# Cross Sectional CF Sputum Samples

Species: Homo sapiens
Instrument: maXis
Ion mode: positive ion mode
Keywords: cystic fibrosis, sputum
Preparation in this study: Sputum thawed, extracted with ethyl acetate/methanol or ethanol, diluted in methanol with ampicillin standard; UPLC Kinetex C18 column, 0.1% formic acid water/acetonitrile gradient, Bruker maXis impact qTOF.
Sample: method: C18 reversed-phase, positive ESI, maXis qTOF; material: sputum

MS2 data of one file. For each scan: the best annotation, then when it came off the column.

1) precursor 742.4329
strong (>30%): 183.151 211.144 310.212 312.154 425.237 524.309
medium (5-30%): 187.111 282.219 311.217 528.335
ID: Ion C34H60N7O11+, likely [M+H]+ of C34H59N7O11; structure open. Eluted at 220 s.
Peaks:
- 187.111 C13H15O+
- 211.144 C11H19N2O2+
- 310.212 C16H28N3O3+

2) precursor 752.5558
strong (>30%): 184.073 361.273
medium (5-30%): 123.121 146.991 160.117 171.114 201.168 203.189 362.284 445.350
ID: Best ion formula, uncertain: C43H79NO7P+. Eluted at 796 s.
Peaks:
- 361.273 C23H37O3+

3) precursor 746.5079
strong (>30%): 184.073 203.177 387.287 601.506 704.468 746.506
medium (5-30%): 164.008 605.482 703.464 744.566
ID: The ion is C41H74NNaO7P+. This ion alone may not settle the call. Eluted at 602 s.
Peaks:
- 164.008 C2H8NNaO4P+
- 703.464 C39H69NaO7P+ (loss of C2H5N)
- 746.506 C41H74NNaO7P+ (precursor)

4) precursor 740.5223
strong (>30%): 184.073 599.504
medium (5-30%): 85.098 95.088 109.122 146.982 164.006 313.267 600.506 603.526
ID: The ion is C41H75NO8P+. Likely class: Glycerophospholipids. Eluted at 500 s.
Peaks:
- 599.504 C39H67O4+

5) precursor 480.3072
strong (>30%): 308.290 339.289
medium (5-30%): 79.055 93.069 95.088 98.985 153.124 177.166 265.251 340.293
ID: Lipid: LPE 18:1 (C23H46NO7P, [M+H]+). Eluted at 408 s.
Peaks:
- 93.069 C7H9+
- 98.985 H4O4P+
- 265.251 C18H33O+
- 339.289 C21H39O3+
